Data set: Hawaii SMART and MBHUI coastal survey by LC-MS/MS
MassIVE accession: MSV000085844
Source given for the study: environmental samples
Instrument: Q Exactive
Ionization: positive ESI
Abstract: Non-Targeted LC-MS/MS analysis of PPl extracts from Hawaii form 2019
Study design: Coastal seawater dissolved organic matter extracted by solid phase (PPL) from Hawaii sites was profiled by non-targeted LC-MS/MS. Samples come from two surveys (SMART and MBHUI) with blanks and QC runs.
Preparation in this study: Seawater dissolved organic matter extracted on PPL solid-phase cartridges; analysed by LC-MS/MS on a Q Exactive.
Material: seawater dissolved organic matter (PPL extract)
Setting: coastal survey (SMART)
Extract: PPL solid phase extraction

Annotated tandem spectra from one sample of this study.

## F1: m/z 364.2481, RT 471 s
79.0549; 5 "C6H7+"
81.0705; 7 "C6H9+"
93.0704; 8 "C7H9+"
95.0861; 9 "C7H11+"
105.0702; 5 "C8H9+"
107.0860; 7 "C8H11+"
110.0968; 24 "C7H12N+"
119.0859; 6 "C9H11+"
131.0856; 4 "C10H11+"
133.1013; 6 "C10H13+"
136.1122; 7 "C9H14N+"
145.1015; 5 "C11H13+"
159.1168; 5 "C12H15+"
176.1435; 5 "C12H18N+"
194.1541; 38 "C12H20NO+"
224.1648; 8 "C13H22NO2+"
300.2322; 7 "C20H30NO+ loss of CH2O2 + H2O"
302.2480; 11 "C20H32NO+ loss of CH2O3"
310.2164; 10 "C21H28NO+ loss of 3 H2O"
328.2273; 46 "C21H30NO2+ loss of 2 H2O"
346.2379; 100 "C21H32NO3+ loss of H2O"
364.2490; 52 "C21H34NO4+ precursor"
Interpretation: Composition C21H34NO4+; not identified further.

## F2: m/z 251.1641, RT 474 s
95.0861; 22 "C7H11+"
105.0703; 26 "C8H9+"
107.0860; 31 "C8H11+"
119.0857; 27 "C9H11+"
121.1015; 29 "C9H13+"
131.0858; 22 "C10H11+"
133.1015; 25 "C10H13+"
145.1013; 39 "C11H13+"
147.1169; 43 "C11H15+"
149.0599; 89 "C9H9O2+"
149.0963; 25 "C10H13O+"
151.1120; 28 "C10H15O+"
173.1326; 24 "C13H17+ loss of C2H6O3"
187.1481; 30 "C14H19+ loss of CH2O2 + H2O"
191.1067; 33 "C12H15O2+ loss of C3H8O"
191.1433; 41 "C13H19O+ loss of C2H4O2"
205.1225; 100 "C13H17O2+ loss of C2H6O"
205.1587; 44 "C14H21O+ loss of CH2O2"
215.1429; 26 "C15H19O+ loss of 2 H2O"
233.1176; 91
233.1542; 97 "C15H21O2+ loss of H2O"
251.1645; 92 "C15H23O3+ precursor"
Interpretation: Ion C15H23O3+, likely [M+H]+ of C15H22O3; structure open.

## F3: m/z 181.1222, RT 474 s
79.0548; 3 "C6H7+"
81.0705; 4 "C6H9+"
91.0547; 2 "C7H7+ loss of C4H10O2"
93.0704; 8 "C7H9+ loss of C4H8O2"
95.0497; 3
95.0861; 8 "C7H11+ loss of C4H6O2"
105.0703; 2 "C8H9+ loss of C3H8O2"
107.0859; 16 "C8H11+ loss of C3H6O2"
109.1016; 2 "C8H13+ loss of C3H4O2"
119.0858; 2 "C9H11+ loss of C2H6O2"
121.0652; 3 "C8H9O+ loss of C3H8O"
121.1015; 15 "C9H13+ loss of C2H4O2"
123.0808; 4 "C8H11O+ loss of C3H6O"
125.0600; 4 "C7H9O2+ loss of C4H8"
135.0810; 3
135.1170; 28 "C10H15+ loss of CH2O2"
139.0390; 3
139.0755; 5 "C8H11O2+ loss of C3H6"
145.1013; 7 "C11H13+ loss of 2 H2O"
163.0758; 2
163.1118; 22 "C11H15O+ loss of H2O"
181.1224; 100 "C11H17O2+ precursor"
Interpretation: Neutral formula C11H16O2 ([M+H]+); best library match Dihydroactinidiolide, SMILES CC1(C)CCCC2(C)OC(=O)C=C12. Compound class: Benzofurans.

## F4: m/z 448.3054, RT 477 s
98.0969; 41 "C6H12N+"
124.1123; 4 "C8H14N+"
178.1593; 11 "C12H20N+"
204.1750; 6 "C14H22N+"
322.2377; 14 "C19H32NO3+"
344.2948; 34 "C23H38NO+"
386.3058; 14 "C25H40NO2+ loss of CH2O3"
404.3161; 100 "C25H42NO3+ loss of CO2"
448.3118; 31 "C26H42NO5+ precursor"
Interpretation: Composition C26H42NO5+; not identified further.

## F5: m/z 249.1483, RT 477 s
81.0705; 14 "C6H9+"
105.0704; 15 "C8H9+"
107.0859; 17 "C8H11+"
115.1121; 16 "C7H15O+"
117.0913; 43 "C6H13O2+"
119.0857; 22 "C9H11+"
133.1013; 17 "C10H13+"
145.1013; 16 "C11H13+"
157.1011; 15 "C12H13+ loss of C3H8O3"
161.0961; 22 "C11H13O+ loss of C4H8O2"
161.1322; 15 "C12H17+ loss of C3H4O3"
171.1170; 16 "C13H15+ loss of C2H6O3"
175.1118; 15 "C12H15O+ loss of C3H6O2"
185.1327; 22 "C14H17+ loss of CH2O2 + H2O"
189.0911; 19 "C12H13O2+ loss of C3H8O"
189.1276; 31 "C13H17O+ loss of C2H4O2"
191.1068; 37 "C12H15O2+ loss of C3H6O"
203.1433; 45 "C14H19O+ loss of CH2O2"
213.1275; 14 "C15H17O+ loss of 2 H2O"
231.1019; 16
231.1379; 60 "C15H19O2+ loss of H2O"
249.1479; 100 "C15H21O3+ precursor"
Interpretation: Ion C15H21O3+, likely [M+H]+ of C15H20O3; structure open. Class: Prenol lipids.

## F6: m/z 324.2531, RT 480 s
79.0549; 31 "C6H7+"
81.0705; 67 "C6H9+"
83.0861; 13 "C6H11+"
91.0547; 23 "C7H7+"
93.0704; 50 "C7H9+"
95.0860; 80 "C7H11+"
105.0702; 19 "C8H9+"
107.0495; 15 "C7H7O+"
107.0859; 34 "C8H11+"
109.1015; 46 "C8H13+"
119.0858; 19 "C9H11+"
121.1014; 34 "C9H13+"
123.1170; 16 "C9H15+"
133.1013; 17 "C10H13+"
135.1169; 42 "C10H15+"
147.1169; 14 "C11H15+"
149.1324; 14 "C11H17+"
260.2375; 19
288.2321; 100 "C19H30NO+ loss of 2 H2O"
289.2172; 13 "C19H29O2+ loss of H2O + NH3"
306.2426; 84 "C19H32NO2+ loss of H2O"
324.2546; 45 "C19H34NO3+ precursor"
Interpretation: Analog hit: rosiptor | C=C1CCC2C(CN)C(C3(C)CCC(O)CC3CO)CCC12C | [M+H]+ | delta +1.9793 | +O -CH2. That gives C19H33NO3 ([M+H]+). The link is tentative.

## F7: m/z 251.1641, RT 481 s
99.0445; 90 "C5H7O2+"
105.0703; 25 "C8H9+"
107.0860; 33 "C8H11+"
119.0858; 24 "C9H11+"
121.1015; 25 "C9H13+"
131.0857; 27 "C10H11+"
133.1013; 44 "C10H13+"
145.1013; 36 "C11H13+"
147.1171; 41 "C11H15+"
149.0598; 50 "C9H9O2+"
149.0963; 27 "C10H13O+"
151.1118; 30 "C10H15O+"
173.1324; 33 "C13H17+ loss of C2H6O3"
187.1481; 31 "C14H19+ loss of CH2O2 + H2O"
191.1067; 25 "C12H15O2+ loss of C3H8O"
191.1432; 47 "C13H19O+ loss of C2H4O2"
205.1225; 56 "C13H17O2+ loss of C2H6O"
205.1587; 45 "C14H21O+ loss of CH2O2"
215.1432; 32 "C15H19O+ loss of 2 H2O"
233.1176; 58
233.1541; 100 "C15H21O2+ loss of H2O"
251.1644; 81 "C15H23O3+ precursor"
Interpretation: Ion C15H23O3+, likely [M+H]+ of C15H22O3; structure open.

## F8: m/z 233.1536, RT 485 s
81.0705; 33 "C6H9+"
83.0498; 15 "C5H7O+"
105.0702; 13 "C8H9+"
109.0652; 20 "C7H9O+"
119.0494; 29 "C8H7O+"
119.0858; 13 "C9H11+"
123.0806; 18 "C8H11O+"
127.0755; 20 "C7H11O2+"
131.0857; 21 "C10H11+"
133.1013; 17 "C10H13+"
135.0805; 14 "C9H11O+ loss of C6H10O"
145.1013; 31 "C11H13+ loss of C4H8O2"
173.0964; 23 "C12H13O+ loss of C3H8O"
173.1326; 78 "C13H17+ loss of C2H4O2"
175.1118; 16 "C12H15O+ loss of C3H6O"
187.1480; 18 "C14H19+ loss of CH2O2"
191.1431; 77 "C13H19O+ loss of C2H2O"
192.1383; 46
197.1326; 35 "C15H17+ loss of 2 H2O"
215.1081; 17
215.1431; 69 "C15H19O+ loss of H2O"
233.1535; 100 "C15H21O2+ precursor"
Interpretation: Composition C15H21O2+; not identified further.

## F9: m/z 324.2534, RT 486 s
79.0549; 37 "C6H7+"
81.0705; 66 "C6H9+"
83.0862; 15 "C6H11+"
91.0548; 25 "C7H7+"
93.0705; 53 "C7H9+"
95.0861; 80 "C7H11+"
105.0703; 21 "C8H9+"
107.0496; 17 "C7H7O+"
107.0860; 34 "C8H11+"
109.1016; 56 "C8H13+"
119.0857; 22 "C9H11+"
121.1014; 39 "C9H13+"
123.1171; 20 "C9H15+"
133.1014; 25 "C10H13+"
135.1170; 41 "C10H15+"
147.1169; 15 "C11H15+"
149.1324; 21 "C11H17+"
260.2373; 19
288.2322; 100 "C19H30NO+ loss of 2 H2O"
289.2163; 19 "C19H29O2+ loss of H2O + NH3"
306.2430; 87 "C19H32NO2+ loss of H2O"
324.2534; 47 "C19H34NO3+ precursor"
Interpretation: Level 3: related to the [M+H]+ ion of rosiptor, C=C1CCC2C(CN)C(C3(C)CCC(O)CC3CO)CCC12C, with +O -CH2 (+1.9793 Da). That gives C19H33NO3 ([M+H]+). The link is tentative.

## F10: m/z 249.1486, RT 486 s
95.0860; 13 "C7H11+"
97.1016; 21 "C7H13+"
107.0860; 16 "C8H11+"
115.1121; 100 "C7H15O+"
117.0913; 80 "C6H13O2+"
119.0857; 21 "C9H11+"
133.1013; 26 "C10H13+"
147.0805; 14 "C10H11O+"
147.1168; 20 "C11H15+"
161.0961; 15 "C11H13O+ loss of C4H8O2"
161.1325; 16 "C12H17+ loss of C3H4O3"
173.1325; 13 "C13H17+ loss of C2H4O3"
173.1537; 78
175.1117; 12 "C12H15O+ loss of C3H6O2"
185.1326; 12 "C14H17+ loss of CH2O2 + H2O"
189.0912; 13 "C12H13O2+ loss of C3H8O"
189.1276; 23 "C13H17O+ loss of C2H4O2"
189.1637; 22
203.1431; 32 "C14H19O+ loss of CH2O2"
231.1382; 44 "C15H19O2+ loss of H2O"
231.1740; 28
249.1487; 59 "C15H21O3+ precursor"
Interpretation: Composition C15H21O3+; not identified further.

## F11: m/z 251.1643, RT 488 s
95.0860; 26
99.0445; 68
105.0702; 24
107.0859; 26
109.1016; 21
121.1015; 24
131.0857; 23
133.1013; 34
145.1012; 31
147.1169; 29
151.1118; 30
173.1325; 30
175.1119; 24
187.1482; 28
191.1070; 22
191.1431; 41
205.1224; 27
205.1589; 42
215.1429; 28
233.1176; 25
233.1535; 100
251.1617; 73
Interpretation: Unassigned.

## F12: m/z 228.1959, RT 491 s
81.0705; 45 "C6H9+"
83.0862; 34 "C6H11+"
91.0548; 7 "C7H7+"
93.0704; 13 "C7H9+"
95.0861; 100 "C7H11+"
97.0653; 8 "C6H9O+"
97.1017; 27 "C7H13+"
105.0703; 8 "C8H9+"
107.0860; 8 "C8H11+"
109.1016; 65 "C8H13+"
111.0808; 12 "C7H11O+"
119.0858; 19 "C9H11+"
123.1171; 8 "C9H15+"
133.1013; 24 "C10H13+ loss of C3H13NO2"
137.0962; 9
147.1169; 12 "C11H15+ loss of C2H11NO2"
149.1326; 7 "C11H17+ loss of C2H9NO2"
151.1482; 11 "C11H19+ loss of C2H7NO2"
175.1483; 66 "C13H19+ loss of 2 H2O + NH3"
193.1589; 23 "C13H21O+ loss of H2O + NH3"
211.1695; 8 "C13H23O2+ loss of NH3"
228.1959; 10 "C13H26NO2+ precursor"
Interpretation: Composition C13H26NO2+; not identified further. Class: Fatty Acyls.

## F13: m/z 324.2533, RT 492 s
79.0548; 31 "C6H7+"
81.0705; 58 "C6H9+"
91.0549; 21 "C7H7+"
93.0704; 54 "C7H9+"
95.0861; 100 "C7H11+"
103.0758; 22 "C5H11O2+"
105.0701; 20 "C8H9+"
107.0859; 33 "C8H11+"
109.1015; 47 "C8H13+"
119.0859; 22 "C9H11+"
121.1014; 39 "C9H13+"
133.1014; 20 "C10H13+"
135.1170; 30 "C10H15+"
141.1275; 39 "C9H17O+"
149.1326; 19 "C11H17+"
167.1067; 19 "C10H15O2+"
185.1174; 66 "C10H17O3+"
199.1332; 33 "C11H19O3+"
288.2322; 82 "C19H30NO+ loss of 2 H2O"
289.1796; 23
306.2429; 80 "C19H32NO2+ loss of H2O"
324.2533; 37 "C19H34NO3+ precursor"
Interpretation: Composition C19H34NO3+; not identified further.

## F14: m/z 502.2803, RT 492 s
98.0969; 100 "C6H12N+"
107.0496; 9 "C7H7O+"
193.0861; 14 "C11H13O3+"
287.1278; 12 "C17H19O4+"
398.2327; 12 "C24H32NO4+"
484.2691; 5 "C28H38NO6+ loss of H2O"
502.2805; 25 "C28H40NO7+ precursor"
Interpretation: Composition C28H40NO7+; not identified further.

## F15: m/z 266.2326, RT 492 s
85.1018; 42 "C6H13+"
87.0447; 5 "C4H7O2+"
89.0603; 100 "C4H9O2+"
115.1121; 25 "C7H15O+"
117.0914; 13 "C6H13O2+"
129.1272; 4 "C8H17O+"
131.1068; 11 "C7H15O2+"
173.1538; 51 "C10H21O2+ loss of C3H11NO2"
189.1279; 4
203.1430; 4
225.0616; 10
227.0403; 17
231.1380; 5
231.1953; 6 "C13H27O3+ loss of H2O + NH3"
248.1369; 4
248.1716; 4
249.1494; 10
249.2063; 28 "C13H29O4+ loss of NH3"
Interpretation: Ion C13H32NO4+, likely [M+NH4]+ of C13H28O4; structure open. Class: Organooxygen compounds.

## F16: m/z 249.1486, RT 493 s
85.1018; 46 "C6H13+"
89.0603; 100
95.0860; 7 "C7H11+"
107.0859; 7 "C8H11+"
115.1121; 33 "C7H15O+"
117.0913; 22 "C6H13O2+"
119.0858; 12 "C9H11+"
121.1014; 7 "C9H13+"
133.1013; 9 "C10H13+"
145.1014; 8 "C11H13+"
147.0805; 7 "C10H11O+"
147.1170; 9 "C11H15+"
161.1324; 7 "C12H17+ loss of C3H4O3"
173.1328; 7 "C13H17+ loss of C2H4O3"
173.1539; 27
175.1120; 7 "C12H15O+ loss of C3H6O2"
189.1275; 13 "C13H17O+ loss of C2H4O2"
189.1638; 10
203.1432; 16 "C14H19O+ loss of CH2O2"
231.1381; 24 "C15H19O2+ loss of H2O"
231.1740; 14
249.1488; 30 "C15H21O3+ precursor"
Interpretation: Composition C15H21O3+; not identified further.

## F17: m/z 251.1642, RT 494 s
95.0861; 23 "C7H11+"
99.0446; 54
105.0704; 23 "C8H9+"
107.0860; 32 "C8H11+"
119.0858; 24 "C9H11+"
121.1014; 24 "C9H13+"
123.0808; 26 "C8H11O+"
133.1013; 31 "C10H13+"
137.0962; 26 "C9H13O+"
145.1013; 32 "C11H13+"
147.1170; 31 "C11H15+"
149.0962; 26 "C10H13O+"
151.1118; 30
173.1326; 33 "C13H17+ loss of C2H6O3"
175.1119; 27 "C12H15O+ loss of C3H8O2"
187.1482; 30 "C14H19+ loss of CH2O2 + H2O"
191.1431; 46 "C13H19O+ loss of C2H4O2"
205.1224; 22
205.1588; 41 "C14H21O+ loss of CH2O2"
215.1432; 33 "C15H19O+ loss of 2 H2O"
233.1537; 100 "C15H21O2+ loss of H2O"
251.1628; 84 "C15H23O3+ precursor"
Interpretation: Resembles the [M+H]+ spectrum of Damsin (C=C1C(=O)OC2C1CCC(C)C1CCC(=O)C12C, m/z 249.1485); the precursor differs by +H2. Likely C15H22O3, observed as [M+H]+. The formula is firmer than the structure.

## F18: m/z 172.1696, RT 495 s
109.1016; 1 "C8H13+ loss of C2H9NO"
116.1073; 21 "C6H14NO+ loss of C4H8"
130.1591; 23 "C8H20N+ loss of C2H2O"
172.1696; 100 "C10H22NO+ precursor"
Interpretation: Ion C10H22NO+, likely [M+H]+ of C10H21NO; structure open. Class: Carboxylic acids and derivatives.
Structure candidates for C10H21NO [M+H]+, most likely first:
N,N-Dibutylacetamide, CCCCN(CCCC)C(C)=O (17%)
none of these (83%)

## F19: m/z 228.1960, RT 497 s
79.0549; 8 "C6H7+"
81.0705; 45 "C6H9+"
83.0862; 33 "C6H11+"
93.0704; 13 "C7H9+"
95.0860; 100 "C7H11+"
97.0653; 9 "C6H9O+"
97.1017; 26 "C7H13+"
105.0703; 8 "C8H9+"
107.0859; 8 "C8H11+"
109.1016; 62 "C8H13+"
111.0808; 10 "C7H11O+"
119.0858; 19 "C9H11+"
123.1170; 8 "C9H15+"
133.1013; 21 "C10H13+ loss of C3H13NO2"
135.1171; 7 "C10H15+ loss of C3H11NO2"
137.0962; 9
147.1169; 13 "C11H15+ loss of C2H11NO2"
149.1325; 7 "C11H17+ loss of C2H9NO2"
151.1481; 9 "C11H19+ loss of C2H7NO2"
175.1482; 67 "C13H19+ loss of 2 H2O + NH3"
193.1588; 24 "C13H21O+ loss of H2O + NH3"
228.1961; 11 "C13H26NO2+ precursor"
Interpretation: Composition C13H26NO2+; not identified further.

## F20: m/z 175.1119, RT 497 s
79.0549; 2 "C6H7+ loss of C6H8O"
81.0705; 1 "C6H9+ loss of C6H6O"
91.0548; 3 "C7H7+ loss of C5H8O"
93.0703; 1 "C7H9+ loss of C5H6O"
95.0496; 1 "C6H7O+ loss of C6H8"
105.0703; 13 "C8H9+ loss of C4H6O"
117.0701; 1 "C9H9+ loss of C3H6O"
119.0858; 10 "C9H11+ loss of C3H4O"
121.0651; 2 "C8H9O+ loss of C4H6"
129.0700; 3 "C10H9+ loss of C2H6O"
131.0856; 2 "C10H11+ loss of C2H4O"
133.0649; 9 "C9H9O+ loss of C3H6"
133.1013; 7 "C10H13+ loss of C2H2O"
142.0778; 12 "C11H10+•"
145.0650; 1 "C10H9O+ loss of C2H6"
145.1012; 14 "C11H13+ loss of CH2O"
146.0727; 2 "C10H10O+•"
147.0805; 7 "C10H11O+ loss of C2H4"
147.1169; 15 "C11H15+ loss of CO"
157.1012; 14 "C12H13+ loss of H2O"
160.0883; 6 "C11H12O+•"
175.1118; 100 "C12H15O+ precursor"
Interpretation: Composition C12H15O+; not identified further.

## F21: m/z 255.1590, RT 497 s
93.0704; 9 "C7H9+"
95.0861; 10 "C7H11+"
107.0859; 8 "C8H11+"
109.1015; 24 "C8H13+"
111.0807; 7 "C7H11O+"
121.1015; 6 "C9H13+"
123.1170; 4 "C9H15+"
125.0962; 8 "C8H13O+"
135.0805; 6 "C9H11O+"
135.1170; 9 "C10H15+"
137.0961; 8 "C9H13O+"
139.0754; 20 "C8H11O2+"
149.1326; 16 "C11H17+"
151.1481; 12 "C11H19+"
153.0909; 5 "C9H13O2+"
167.1431; 10 "C11H19O+ loss of C3H4O3"
191.1431; 6 "C13H19O+ loss of CH2O2 + H2O"
193.1585; 4 "C13H21O+ loss of CH2O3"
195.1381; 100 "C12H19O2+ loss of C2H4O2"
237.1483; 5 "C14H21O3+ loss of H2O"
237.1848; 6
255.1594; 10 "C14H23O4+ precursor"
Interpretation: Composition C14H23O4+; not identified further.

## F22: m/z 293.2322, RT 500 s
81.0705; 5 "C6H9+"
85.1018; 100 "C6H13+"
87.0447; 6 "C4H7O2+"
89.0603; 63 "C4H9O2+"
95.0861; 6 "C7H11+"
103.0759; 5 "C5H11O2+"
107.0859; 6 "C8H11+"
109.1016; 5 "C8H13+"
119.0859; 6 "C9H11+"
121.1014; 5 "C9H13+"
123.0807; 5 "C8H11O+"
129.1275; 10 "C8H17O+"
133.0861; 10 "C6H13O3+"
145.1015; 5 "C11H13+"
159.1168; 5 "C12H15+"
173.1535; 5 "C10H21O2+"
229.1577; 5
233.1539; 5
247.1696; 7
257.1543; 6
275.1649; 11
275.2010; 5
Interpretation: Ion C15H33O5+, likely [M+H]+ of C15H32O5; structure open. Class: Organooxygen compounds.

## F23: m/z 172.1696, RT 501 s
116.1072; 21 "C6H14NO+ loss of C4H8"
130.1591; 22 "C8H20N+ loss of C2H2O"
172.1695; 100 "C10H22NO+ precursor"
Interpretation: Ion C10H22NO+, likely [M+H]+ of C10H21NO; structure open. Class: Carboxylic acids and derivatives.
Structure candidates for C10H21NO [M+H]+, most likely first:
N,N-Dibutylacetamide, CCCCN(CCCC)C(C)=O (17%)
none of these (83%)

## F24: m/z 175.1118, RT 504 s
79.0548; 2 "C6H7+ loss of C6H8O"
81.0705; 2 "C6H9+ loss of C6H6O"
91.0547; 3 "C7H7+ loss of C5H8O"
93.0704; 1 "C7H9+ loss of C5H6O"
95.0496; 1 "C6H7O+ loss of C6H8"
105.0703; 13 "C8H9+ loss of C4H6O"
119.0494; 1 "C8H7O+ loss of C4H8"
119.0858; 11 "C9H11+ loss of C3H4O"
121.0650; 2 "C8H9O+ loss of C4H6"
129.0700; 4 "C10H9+ loss of C2H6O"
131.0858; 2 "C10H11+ loss of C2H4O"
133.0649; 9 "C9H9O+ loss of C3H6"
133.1013; 8 "C10H13+ loss of C2H2O"
142.0777; 14 "C11H10+•"
145.1012; 13 "C11H13+ loss of CH2O"
146.0726; 2 "C10H10O+•"
147.0805; 7 "C10H11O+ loss of C2H4"
147.1168; 15 "C11H15+ loss of CO"
157.0655; 2
157.1012; 13 "C12H13+ loss of H2O"
160.0883; 6 "C11H12O+•"
175.1118; 100 "C12H15O+ precursor"
Interpretation: Composition C12H15O+; not identified further.

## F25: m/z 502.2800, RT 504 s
98.0969; 100 "C6H12N+"
107.0496; 8 "C7H7O+"
110.0969; 6 "C7H12N+"
193.0861; 11 "C11H13O3+"
198.1127; 6 "C10H16NO3+"
287.1279; 11 "C17H19O4+"
398.2326; 10 "C24H32NO4+"
484.2570; 4
502.2771; 23 "C28H40NO7+ precursor"
Interpretation: Composition C28H40NO7+; not identified further.
